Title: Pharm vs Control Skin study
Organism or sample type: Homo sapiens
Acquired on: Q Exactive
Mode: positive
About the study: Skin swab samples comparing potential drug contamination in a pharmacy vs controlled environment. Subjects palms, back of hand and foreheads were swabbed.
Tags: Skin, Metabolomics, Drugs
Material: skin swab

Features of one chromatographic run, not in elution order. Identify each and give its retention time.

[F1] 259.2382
> 99.0441/344 (C5H7O2+ loss of C9H24N2)
> 198.1854/999 (C12H24NO+ loss of C2H7NO)
> 242.2115/134 (C14H28NO2+ loss of NH3)
> 259.2381/206 (precursor)
[F2] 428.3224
> 59.0497/999 (C3H7O+)
> 101.0597/43 (C5H9O2+)
> 103.0755/413 (C5H11O2+)
> 117.0911/204 (C6H13O2+)
> 125.0965/47 (C8H13O+)
> 161.1173/147 (C8H17O3+)
> 175.1322/76 (C9H19O3+)
> 219.1598/46 (C11H23O4+)
> 313.0950/84
> 313.1268/61
[F3] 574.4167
> 57.0340/675 (C3H5O+)
> 59.0497/999 (C3H7O+)
> 69.0704/98 (C5H9+)
> 73.0288/139 (C3H5O2+)
> 73.0652/120 (C4H9O+)
> 75.0444/413 (C3H7O2+)
> 84.9363/67
> 89.0598/78 (C4H9O2+)
> 91.0390/67 (C3H7O3+)
> 97.0651/136 (C6H9O+)
> 99.0805/86 (C6H11O+)
> 113.0597/183 (C6H9O2+)
> 115.0757/415 (C6H11O2+)
> 115.0825/65
> 117.0912/225 (C6H13O2+)
> 133.0855/352 (C6H13O3+)
> 173.1179/151 (C9H17O3+)
> 191.1282/120 (C9H19O4+)
> 193.9268/70
> 307.2118/74 (C15H31O6+)
> 313.1218/183
> 407.0115/66
> 460.8392/73
> 475.9009/83
> 552.1420/67
[F4] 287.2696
> 226.2168/999 (C14H28NO+ loss of C2H7NO)
> 270.2431/122 (C16H32NO2+ loss of NH3)
> 287.2696/255 (precursor)
[F5] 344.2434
> 67.0547/101 (C5H7+)
> 79.0546/57 (C6H7+)
> 81.0701/160 (C6H9+)
> 93.0701/143 (C7H9+)
> 95.0857/94 (C7H11+)
> 97.0649/46 (C6H9O+)
> 105.0696/45 (C8H9+)
> 107.0856/105 (C8H11+)
> 109.1015/110 (C8H13+)
> 119.0857/66 (C9H11+)
> 120.8834/43
> 121.1011/290 (C9H13+)
> 131.0860/116 (C10H11+)
> 133.1014/79 (C10H13+)
> 135.1168/163 (C10H15+)
> 137.0964/41 (C9H13O+)
> 145.1016/65 (C11H13+ loss of C7H21NO5)
> 147.1171/120 (C11H15+ loss of C7H19NO5)
> 149.1330/81 (C11H17+ loss of C7H17NO5)
> 153.0918/47 (C9H13O2+ loss of C9H21NO3)
> 159.1171/73 (C12H15+ loss of C6H19NO5)
> 163.1119/74 (C11H15O+ loss of C7H19NO4)
> 175.1119/134 (C12H15O+ loss of C6H19NO4)
> 193.1235/58
> 227.1799/69 (C17H23+ loss of CH11NO5)
> 237.1647/81
> 240.2330/84 (C15H30NO+ loss of C3H4O4)
> 241.2358/499
> 245.1913/148
> 255.1749/161 (C18H23O+ loss of H11NO4)
> 263.2008/332 (C17H27O2+ loss of CH7NO3)
> 273.1854/818 (C18H25O2+ loss of H9NO3)
> 291.1958/999 (C18H27O3+ loss of 2 H2O + NH3)
> 309.2064/390 (C18H29O4+ loss of H2O + NH3)
[F6] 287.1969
> 168.1384/310 (C10H18NO+ loss of C4H9NO3)
> 186.1494/92 (C10H20NO2+ loss of C4H7NO2)
> 194.1539/92 (C12H20NO+ loss of C2H7NO3)
> 237.1599/999 (C13H21N2O2+ loss of CH6O2)
> 255.1705/266 (C13H23N2O3+ loss of CH4O)
[F7] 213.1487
> 55.0550/157 (C4H7+ loss of C8H14O3)
> 67.0547/203 (C5H7+ loss of C7H14O3)
> 69.0340/48 (C4H5O+ loss of C8H16O2)
> 69.0703/511 (C5H9+ loss of C7H12O3)
> 79.0546/284 (C6H7+ loss of C6H14O3)
> 81.0700/404 (C6H9+ loss of C6H12O3)
> 83.0497/123 (C5H7O+ loss of C7H14O2)
> 93.0701/550 (C7H9+ loss of C5H12O3)
> 95.0855/214 (C7H11+ loss of C5H10O3)
> 97.0648/228 (C6H9O+ loss of C6H12O2)
> 97.1012/333 (C7H13+ loss of C5H8O3)
> 99.0808/44
> 105.0708/64 (C8H9+ loss of C4H12O3)
> 107.0493/69
> 107.0858/230 (C8H11+ loss of C4H10O3)
> 111.0809/80 (C7H11O+ loss of C5H10O2)
> 111.1174/76 (C8H15+ loss of C4H6O3)
> 119.0859/53 (C9H11+ loss of C3H10O3)
> 121.1012/999 (C9H13+ loss of C3H8O3)
> 125.0605/64 (C7H9O2+ loss of C5H12O)
> 131.0857/203 (C10H11+ loss of C2H10O3)
> 139.1119/509 (C9H15O+ loss of C3H6O2)
> 149.0967/156 (C10H13O+ loss of C2H8O2)
> 151.0391/64
> 155.0702/44
> 167.0706/91
> 167.1076/50
[F8] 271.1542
> 55.0184/48 (C3H3O+)
> 55.0548/44 (C4H7+)
> 57.0341/91 (C3H5O+)
> 67.0546/158 (C5H7+)
> 69.0703/68 (C5H9+)
> 79.0546/56 (C6H7+ loss of C8H16O5)
> 81.0701/173 (C6H9+ loss of C8H14O5)
> 83.0494/46 (C5H7O+ loss of C9H16O4)
> 85.0651/60 (C5H9O+ loss of C9H14O4)
> 91.0543/230 (C7H7+ loss of C7H16O5)
> 93.0698/167 (C7H9+ loss of C7H14O5)
> 99.0448/42 (C5H7O2+ loss of C9H16O3)
> 99.0804/49 (C6H11O+ loss of C8H12O4)
> 105.0701/185 (C8H9+ loss of C6H14O5)
> 107.0857/257 (C8H11+ loss of C6H12O5)
> 109.0650/54 (C7H9O+ loss of C7H14O4)
> 109.1013/426 (C8H13+ loss of C6H10O5)
> 111.0443/135 (C6H7O2+ loss of C8H16O3)
> 113.0598/52 (C6H9O2+ loss of C8H14O3)
> 119.0494/48 (C8H7O+ loss of C6H16O4)
> 123.1166/117 (C9H15+ loss of C5H8O5)
> 125.0962/44 (C8H13O+ loss of C6H10O4)
> 133.1013/999 (C10H13+ loss of C4H10O5)
> 151.1119/621 (C10H15O+ loss of C4H8O4)
> 153.0704/50 (C12H9+ loss of C2H14O5)
> 155.0854/56 (C12H11+ loss of C2H12O5)
> 165.0701/225
> 169.1224/109 (C10H17O2+ loss of C4H6O3)
> 183.0807/205 (C13H11O+ loss of CH12O4)
> 193.0641/73
> 211.0757/171
> 215.1277/48 (C11H19O4+ loss of C3H4O)
> 221.0600/82
> 239.0700/47
> 253.1427/140
> 271.1541/390 (precursor)
[F9] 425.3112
> 57.0340/96 (C3H5O+)
> 59.0497/999 (C3H7O+)
> 115.0755/41 (C6H11O2+)
> 117.0912/280 (C6H13O2+)
> 175.1328/54 (C9H19O3+)
[F10] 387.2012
> 55.0547/305 (C4H7+)
> 67.0547/176 (C5H7+)
> 69.0702/500 (C5H9+)
> 73.0651/90 (C4H9O+)
> 79.0545/171 (C6H7+)
> 83.0858/896 (C6H11+)
> 97.0648/264 (C6H9O+)
> 97.1013/572 (C7H13+)
> 107.0857/156 (C8H11+)
> 111.0804/471 (C7H11O+)
> 115.0753/110 (C6H11O2+)
> 121.0648/100 (C8H9O+)
> 125.0598/231 (C7H9O2+)
> 125.0962/683 (C8H13O+)
> 131.0491/93 (C9H7O+)
> 137.0600/368 (C8H9O2+)
> 139.0756/88 (C8H11O2+)
> 143.0704/999 (C7H11O3+)
> 151.0390/279 (C8H7O3+)
> 157.0860/198 (C8H13O3+)
> 161.0815/136 (C7H13O4+)
> 163.0757/115 (C10H11O2+)
> 167.0701/258 (C9H11O3+)
> 175.0969/311 (C8H15O4+)
> 177.0548/107 (C10H9O3+)
> 181.0498/161 (C9H9O4+)
> 189.1123/383 (C9H17O4+ loss of C10H14O4)
> 191.0703/559 (C11H11O3+ loss of C8H20O5)
> 199.0965/84 (C10H15O4+ loss of C9H16O4)
> 213.1120/152 (C11H17O4+ loss of C8H14O4)
> 227.1284/319 (C12H19O4+ loss of C7H12O4)
> 279.1020/90
> 284.2587/260
> 305.0809/114
> 337.1078/165
> 387.2015/430 (precursor)
[F11] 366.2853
> 57.0340/999 (C3H5O+)
> 59.0497/299 (C3H7O+)
> 69.9795/42
> 81.0702/84 (C6H9+)
> 97.0648/50 (C6H9O+)
> 99.0808/219 (C6H11O+)
> 115.0760/168 (C6H11O2+)
> 117.0913/94 (C6H13O2+)
> 157.1226/408 (C9H17O2+)
> 166.9806/48
> 166.9981/40
> 175.1345/45
> 309.7664/50
> 349.2599/64 (C18H37O6+ loss of NH3)
[F12] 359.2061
> 55.0548/333 (C4H7+)
> 67.0548/91 (C5H7+)
> 69.0702/363 (C5H9+)
> 71.0492/56 (C4H7O+)
> 79.0544/90 (C6H7+)
> 81.0700/57 (C6H9+)
> 83.0489/65 (C5H7O+)
> 83.0857/999 (C6H11+)
> 93.0701/157 (C7H9+)
> 95.0857/78 (C7H11+)
> 97.0649/68 (C6H9O+)
> 97.1012/215 (C7H13+)
> 101.0603/51 (C5H9O2+)
> 107.0855/131 (C8H11+)
> 111.0806/558 (C7H11O+)
> 121.0644/61 (C8H9O+)
> 125.0598/103 (C7H9O2+)
> 125.0963/196 (C8H13O+)
> 129.0911/195 (C7H13O2+)
> 139.0760/96 (C8H11O2+)
> 143.0707/277 (C7H11O3+)
> 153.0548/66 (C8H9O3+)
> 157.0861/130 (C8H13O3+)
> 161.0811/92 (C7H13O4+ loss of C11H18O3)
> 175.0972/295 (C8H15O4+ loss of C10H16O3)
> 189.1117/88 (C9H17O4+ loss of C9H14O3)
> 213.1136/65
> 231.1233/242 (C11H19O5+ loss of C7H12O2)
> 245.1388/137 (C12H21O5+ loss of C6H10O2)
> 253.0869/73
> 305.0304/52
> 313.0810/59
> 313.1119/154
> 327.1217/60
> 341.1942/52
> 359.2047/268 (precursor)
[F13] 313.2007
> 55.0548/79 (C4H7+)
> 67.0546/92 (C5H7+)
> 69.0702/82 (C5H9+)
> 81.0702/122 (C6H9+)
> 83.0493/190 (C5H7O+)
> 85.0647/73 (C5H9O+)
> 93.0701/84 (C7H9+)
> 95.0856/194 (C7H11+)
> 97.0650/80 (C6H9O+)
> 97.1013/198 (C7H13+)
> 101.0598/81 (C5H9O2+)
> 107.0855/344 (C8H11+)
> 109.0651/86 (C7H9O+)
> 109.1009/69 (C8H13+)
> 111.0806/88 (C7H11O+)
> 121.1006/69 (C9H13+ loss of C8H16O5)
> 123.0799/110 (C8H11O+ loss of C9H18O4)
> 125.0595/71 (C7H9O2+ loss of C10H20O3)
> 125.0962/999 (C8H13O+ loss of C9H16O4)
> 129.0911/98 (C7H13O2+ loss of C10H16O3)
> 133.1007/80 (C10H13+ loss of C7H16O5)
> 137.0957/63 (C9H13O+ loss of C8H16O4)
> 143.1067/110 (C8H15O2+ loss of C9H14O3)
> 145.1008/68 (C11H13+ loss of C6H16O5)
> 149.0964/137 (C10H13O+ loss of C7H16O4)
> 151.1121/184 (C10H15O+ loss of C7H14O4)
> 167.1070/163 (C10H15O2+ loss of C7H14O3)
> 179.1074/81 (C11H15O2+ loss of C6H14O3)
> 185.1167/69 (C10H17O3+ loss of C7H12O2)
> 189.1132/102 (C9H17O4+ loss of C8H12O)
> 189.1284/67
> 207.1380/100 (C13H19O2+ loss of C4H10O3)
> 259.1704/121 (C17H23O2+ loss of 3 H2O)
> 277.1804/174 (C17H25O3+ loss of 2 H2O)
> 295.1918/86
> 313.2014/103 (precursor)
[F14] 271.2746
> 83.0858/46 (C6H11+ loss of C10H24N2O)
> 133.1013/49 (C10H13+ loss of C6H22N2O)
> 240.2325/999 (C15H30NO+ loss of CH5N)
> 254.2484/129 (C16H32NO+ loss of NH3)
> 271.2748/305 (precursor)
[F15] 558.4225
> 57.0340/87 (C3H5O+)
> 59.0497/999 (C3H7O+)
> 115.0754/58 (C6H11O2+)
> 117.0910/283 (C6H13O2+)
> 175.1337/112 (C9H19O3+)
[F16] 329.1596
> 55.0548/351 (C4H7+)
> 83.0493/104 (C5H7O+)
> 101.0598/594 (C5H9O2+)
> 111.0442/999 (C6H7O2+)
> 112.0757/60
> 129.0547/998 (C6H9O3+)
> 147.0654/459 (C6H11O4+ loss of C10H14O3)
> 183.1018/252 (C10H15O3+ loss of C6H10O4)
> 201.1122/954 (C10H17O4+ loss of C6H8O3)
[F17] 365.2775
> 126.0527/563 (C4H9NNaO2+)
> 240.2326/337 (C15H30NO+ loss of C4H8NNaO2)
> 262.2145/457 (C15H29NNaO+ loss of C4H9NO2)
> 307.2723/564 (C17H36N2NaO+ loss of C2H2O2)
> 365.2778/999 (precursor)
[F18] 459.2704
> 56.0500/68 (C3H6N+)
> 67.0547/50 (C5H7+)
> 69.0702/41 (C5H9+)
> 97.1013/92 (C7H13+)
> 109.1012/139 (C8H13+)
> 119.0854/49 (C9H11+)
> 125.0963/118 (C8H13O+)
> 137.0963/110 (C9H13O+)
> 154.1228/999 (C9H16NO+)
> 171.1017/46 (C9H15O3+)
> 172.1328/84 (C9H18NO2+)
> 189.1119/98 (C9H17O4+)
> 197.1288/49 (C10H17N2O2+)
> 227.1274/67 (C12H19O4+)
> 228.1602/105 (C12H22NO3+)
> 245.1386/187 (C12H21O5+)
> 246.1715/51
> 271.1644/51
> 398.2554/48
> 416.2643/220 (C21H38NO7+ loss of HNCO)

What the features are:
F1 (259.2382): Ion C14H31N2O2+, likely [M+H]+ of C14H30N2O2; structure open. (p = 0.96). RT 3.6 min.
Chance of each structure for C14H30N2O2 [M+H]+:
  N-[2-(2-hydroxyethylamino)ethyl]decanamide, CCCCCCCCCC(=O)NCCNCCO 0.15
  something else 0.85
F2 (428.3224): Ion C20H46NO8+, likely [M+NH4]+ of C20H42O8; structure open. Likely class: Organooxygen compounds. (p = 0.96). RT 3.4 min.
Chance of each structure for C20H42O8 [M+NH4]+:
  CC(O)COC(C)COC(C)COC(C)COC(C)COC(C)COCCO (in silico) 0.13
  CC(CO)OCC(C)OCC(C)OCC(C)OCC(C)OCC(C)OCCO (in silico) 0.04
  something else 0.83
F3 (574.4167): Ion C27H60NO11+, likely [M+NH4]+ of C27H56O11; structure open. (p = 0.93). RT 3.7 min.
F4 (287.2696): Ion C16H35N2O2+, likely [M+H]+ of C16H34N2O2; structure open. (p = 0.99). RT 4.2 min.
Chance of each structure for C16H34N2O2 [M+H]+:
  N-[2-(2-hydroxyethylamino)ethyl]dodecanamide, CCCCCCCCCCCC(=O)NCCNCCO 0.23
  something else 0.77
F5 (344.2434): Ion C18H34NO5+, likely [M+NH4]+ of C18H30O5; structure open. (p = 0.96). RT 4.4 min.
F6 (287.1969): Formula only (level 4): C14H26N2O4, [M+H]+. RT 3.5 min.
F7 (213.1487): Level 3: related to the [M+H-H2O]+ ion of 10-Methoxy-10-oxodecanoic acid, COC(=O)CCCCCCCCC(=O)O, with +CH2 (+14.0157 Da). (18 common, 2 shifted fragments) Ion formula C12H21O3+. Reads as one more CH2 (methylated form or homolog). The scaffold is a hypothesis. RT 4.3 min.
F8 (271.1542): Composition C14H23O5+; not identified further. RT 3.4 min.
F9 (425.3112): [M+H]+ of PPG (7) (C21H44O8); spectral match. CC(O)COC(C)COC(C)COC(C)COC(C)COC(C)COC(C)CO. Class: Organooxygen compounds. RT 3.7 min.
F10 (387.2012): Composition C19H31O8+; not identified further. RT 3.6 min.
F11 (366.2853): Ion C18H40NO6+, likely [M+NH4]+ of C18H36O6; structure open. (p = 0.98). RT 4.1 min.
Chance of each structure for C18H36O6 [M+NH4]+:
  C=CCOCC(C)OCC(C)OCC(C)OCC(C)OCC(C)O 0.38
  C=CCOC(C)COC(C)COC(C)COC(C)COC(C)CO 0.17
  CC1COC(C)COC(C)COC(C)COC(C)COC(C)CO1 0.16
  something else 0.29
F12 (359.2061): Tentative composition C18H31O7+. (p = 0.57). RT 3.4 min.
F13 (313.2007): Composition C17H29O5+; not identified further. (p = 0.94). RT 3.6 min.
F14 (271.2746): Ion C16H35N2O+, likely [M+H]+ of C16H34N2O; structure open. (p = 0.98). RT 4.3 min.
Chance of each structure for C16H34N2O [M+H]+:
  N-[3-(methylamino)propyl]dodecanamide, CCCCCCCCCCCC(=O)NCCCNC 0.49
  something else 0.51
F15 (558.4225): [M+NH4]+ of C27H56O10: PPG (9), CC(O)COC(C)COC(C)COC(C)COC(C)COC(C)COC(C)COC(C)COC(C)CO. Likely class: Organooxygen compounds. RT 4.2 min.
Chance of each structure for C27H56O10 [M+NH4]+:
  PPG (9), CC(O)COC(C)COC(C)COC(C)COC(C)COC(C)COC(C)COC(C)COC(C)CO 0.97
  something else 0.03
F16 (329.1596): Composition C16H25O7+; not identified further. RT 3.5 min.
Chance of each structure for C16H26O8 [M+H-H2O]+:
  6-[4-(5-carboxypentanoyloxy)butoxy]-6-oxohexanoic acid, O=C(O)CCCCC(=O)OCCCCOC(=O)CCCCC(=O)O 0.31
  6-[3-(5-carboxypentanoyloxy)butoxy]-6-oxohexanoic acid, CC(CCOC(=O)CCCCC(=O)O)OC(=O)CCCCC(=O)O 0.12
  CC(COC(=O)CCCCC(=O)O)COC(=O)CCCCC(=O)O 0.12
  something else 0.45
F17 (365.2775): [M+Na]+ of C19H38N2O3: Lauramidopropyl betaine, CCCCCCCCCCCC(=O)NCCC[N+](C)(C)CC(=O)[O-], or an isomer much like it. Likely class: Carboxylic acids and derivatives. (p = 0.94). RT 4.2 min.
Chance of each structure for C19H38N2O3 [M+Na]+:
  Lauramidopropyl betaine, CCCCCCCCCCCC(=O)NCCC[N+](C)(C)CC(=O)[O-] 0.94
  something else 0.06
F18 (459.2704): Ion C22H39N2O8+, likely [M+H]+ of C22H38N2O8; structure open. RT 3.6 min.
